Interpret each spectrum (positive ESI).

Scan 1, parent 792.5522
(651.538,100%) [C43H71O4+]  (792.547,73%) [C45H79NO8P+ precursor]  (652.539,41%)  (184.076,36%) [C12H10NO+]  (790.530,29%)  (267.269,12%) [C18H35O+]  (342.311,11%)  (788.609,11%)  (354.290,11%)  (653.542,11%)  (747.518,10%) [C43H74NO7P+•]  (651.475,10%) [C38H68O6P+]  (789.544,9%)  (128.063,9%)  (465.235,8%)  (135.117,7%) [C10H15+]  (385.283,7%)  (789.632,7%)
Which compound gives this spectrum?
The ion is best explained as C45H79NO8P+. Retention time: 869 s.

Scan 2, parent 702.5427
(339.291,100%) [C21H39O3+]  (702.547,62%) [C39H77NO7P+ precursor]  (313.275,34%) [C19H37O3+]  (561.522,29%)  (364.266,25%) [C25H34NO+]  (340.291,18%)  (184.069,16%)  (563.527,14%)  (266.281,13%)  (698.957,13%)  (121.102,12%) [C9H13+]  (365.273,10%)  (279.266,8%)  (699.448,8%)  (314.276,7%)  (392.294,7%) [C20H43NO4P+]  (339.204,7%)  (313.235,6%)
Which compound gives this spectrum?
Composition C39H77NO7P+; not identified further. Class: Glycerophospholipids. Estimated probability 0.98. Retention time: 588 s.

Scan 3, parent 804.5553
(184.074,100%) [C5H15NO4P+]  (804.553,31%) [C46H79NO8P+ precursor]  (185.079,9%)
What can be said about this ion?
Level 3: PC 38:7 | C46H78NO8P | [M+H]+. Sum composition; the individual chains are not resolved. Retention time: 616 s.

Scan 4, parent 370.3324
(86.061,100%) [C4H8NO+]  (370.334,97%) [C22H44NO3+ precursor]  (348.196,39%)  (104.071,39%) [C4H10NO2+]  (219.177,23%)  (220.179,22%)  (87.043,16%)  (347.696,14%)  (87.065,13%)  (94.078,11%)  (125.137,11%)  (326.287,10%)  (280.178,9%)  (311.210,9%)  (358.008,9%)  (187.081,9%)  (334.376,9%)  (133.099,8%)
What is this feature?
Composition C22H44NO3+; not identified further. Estimated probability 1.00. Retention time: 420 s.

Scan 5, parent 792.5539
(651.537,100%) [C43H71O4+]  (792.555,75%) [C45H79NO8P+ precursor]  (652.539,44%)  (653.544,9%)  (184.075,8%) [C12H10NO+]
What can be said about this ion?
Composition C45H79NO8P+; not identified further. Class: Glycerophospholipids. Estimated probability 1.00. Retention time: 768 s.

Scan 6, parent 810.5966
(184.075,100%) [C5H15NO4P+]  (810.596,24%) [C46H85NO8P+ precursor]  (808.594,14%)  (627.531,7%)  (628.532,5%) [C40H70NO4+]  (86.096,5%) [C5H12N+]  (751.510,5%)  (146.981,4%)
Annotation?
[M+H]+ of PC 38:4, C46H84NO8P. Estimated probability 0.92. Retention time: 581 s.

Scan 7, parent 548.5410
(264.269,100%) [C18H34N+]  (548.541,44%) [C36H70NO2+ precursor]  (282.284,26%)  (252.270,12%) [C17H34N+]  (265.273,10%)  (266.279,6%)
Best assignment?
Ion formula probably C36H70NO2+. This ion alone may not settle the call. Estimated probability 0.72. Retention time: 786 s.

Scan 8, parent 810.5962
(184.075,100%)  (810.595,46%) [C44H86NNaO8P+ precursor]  (146.983,11%) [C2H5NaO4P+]  (751.525,10%) [C41H77NaO8P+ (loss of C3H9N)]  (627.535,8%)  (185.076,7%)  (605.549,7%)  (806.557,6%)  (673.510,6%)  (264.268,5%) [C16H35NNa+]  (124.998,5%)  (606.553,5%)
What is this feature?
Composition C44H86NNaO8P+; not identified further. Class: Glycerophospholipids. Estimated probability 0.95. Retention time: 621 s.

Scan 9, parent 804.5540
(184.074,100%) [C5H15NO4P+]  (804.550,31%) [C46H79NO8P+ precursor]  (621.485,11%) [C34H70O7P+]  (146.983,8%)  (625.515,6%)  (622.487,6%)  (745.482,5%) [C43H70O8P+ (loss of C3H9N)]  (125.002,5%)  (185.076,5%)
Annotation?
[M+H]+ of PC 38:7, C46H78NO8P. Estimated probability 0.92. Retention time: 518 s.

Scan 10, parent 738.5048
(184.075,100%) [C12H10NO+]  (735.572,34%)  (597.487,31%)  (738.506,19%) [C41H73NO8P+ precursor]  (185.079,18%)  (734.565,15%)  (736.576,15%)  (598.494,13%) [C39H66O4+•]  (311.260,12%) [C22H33N+•]  (735.444,7%)  (736.471,6%)  (735.490,5%)
What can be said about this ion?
Composition C41H73NO8P+; not identified further. Class: Glycerophospholipids. Estimated probability 0.99. Retention time: 602 s.

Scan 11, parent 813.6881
(184.075,100%) [C5H15NO4P+]  (813.693,17%) [C47H94N2O6P+ precursor]  (810.607,12%)  (185.078,8%)  (809.587,5%)  (811.600,4%)  (628.542,4%) [C37H75NO4P+]
Best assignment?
Likely formula C47H93N2O6P ([M+H]+, ion C47H94N2O6P+). Class: Sphingolipids. Estimated probability 0.93. Retention time: 533 s.

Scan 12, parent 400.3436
(400.344,100%) [C23H46NO4+ precursor]  (85.028,17%) [C4H5O2+]  (341.269,3%) [C20H37O4+ (loss of C3H9N)]  (339.220,2%)  (144.104,2%)  (239.240,2%)  (86.032,1%)  (331.219,1%)  (317.792,1%)  (352.318,1%)  (342.268,1%)  (270.078,1%)  (228.984,1%)  (245.029,1%)  (354.078,1%)  (278.243,1%)  (299.144,1%)
Identity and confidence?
Composition C23H46NO4+; not identified further. Class: Fatty Acyls. Estimated probability 0.99. Retention time: 267 s.

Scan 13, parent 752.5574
(361.276,100%) [C23H37O3+]  (184.075,92%)  (752.562,79%) [C43H79NO7P+ precursor]  (694.516,34%) [C40H73NO6P+ (loss of C3H6O)]  (362.278,25%)  (611.545,25%)  (570.529,22%)  (612.541,18%)  (146.982,16%)  (307.299,15%) [C21H39O+]  (392.295,14%)  (695.530,14%)  (749.614,12%)  (145.102,9%) [C11H13+]  (571.522,9%)  (86.097,9%) [C5H12N+]  (484.281,8%)  (389.305,8%) [C25H41O3+]
Annotation?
Composition C43H79NO7P+; not identified further. Class: Glycerophospholipids. Estimated probability 0.98. Retention time: 568 s.

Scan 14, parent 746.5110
(184.075,100%) [C5H15NO4P+]  (746.518,76%) [C43H73NO7P+ precursor]  (703.472,44%) [C41H68O7P+ (loss of C2H5N)]  (361.277,36%)  (609.532,27%)  (602.526,25%) [C39H70O4+•]  (605.498,24%)  (704.470,23%) [C40H67NO7P+ (loss of C3H6)]  (385.277,20%)  (385.263,18%) [C24H35NO3+•]  (164.010,15%)  (119.085,14%) [C9H11+]  (610.529,14%)  (129.053,13%)  (305.286,13%)  (133.104,13%)  (292.298,12%)  (583.511,11%) [C39H67O3+]
Annotation?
Formula only (level 4): ion C43H73NO7P+; adduct uncertain. Retention time: 707 s.

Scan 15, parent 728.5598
(184.075,100%) [C5H15NO4P+]  (339.292,16%) [C24H37N+•]  (728.560,7%) [C41H79NO7P+ precursor]  (185.079,5%)
Annotation?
Composition C41H79NO7P+; not identified further. Class: Glycerophospholipids. Estimated probability 0.98. Retention time: 601 s.

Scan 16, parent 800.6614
(264.271,100%) [C18H34N+]  (782.652,47%) [C46H88NO8+ (loss of H2O)]  (620.601,23%) [C40H78NO3+]  (783.652,21%)  (602.590,17%) [C40H76NO2+]  (184.075,17%)  (265.274,15%)  (252.272,15%)  (621.602,12%) [C44H77O+]  (282.280,9%) [C18H36NO+]  (590.587,8%) [C39H76NO2+]  (603.594,7%)  (638.610,6%) [C40H80NO4+]  (604.600,5%)  (253.273,5%)
Which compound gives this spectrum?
Likely formula C46H89NO9 ([M+H]+, ion C46H90NO9+). Estimated probability 0.99. Retention time: 794 s.

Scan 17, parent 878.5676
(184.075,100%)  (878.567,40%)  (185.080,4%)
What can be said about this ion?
[M+H]+ of PC 44:12, C52H80NO8P (rule-based lipid annotation). Sum composition; the individual chains are not resolved. Retention time: 594 s.

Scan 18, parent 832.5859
(184.075,100%) [C5H15NO4P+]  (832.586,42%) [C48H83NO8P+ precursor]  (264.270,10%) [C18H34N+]  (125.001,7%) [C2H6O4P+]  (651.531,6%)  (649.518,5%)  (828.549,5%)  (185.081,5%)  (811.695,4%)  (810.680,4%)  (630.617,4%) [C42H80NO2+]
What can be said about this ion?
Fragments are those of a phosphatidylcholine. Mass fits PC 40:7, C48H82NO8P, as [M+H]+. Retention time: 879 s.

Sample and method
Organism or sample type: Mus musculus
MS platform: Bruker impact HD (Q-TOF)
Sample: time: embryonic day 17.5; material: maternal brain
Title: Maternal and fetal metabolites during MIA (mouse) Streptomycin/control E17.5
Keywords: microbiome, fetomaternal, pregnancy, antibiotics
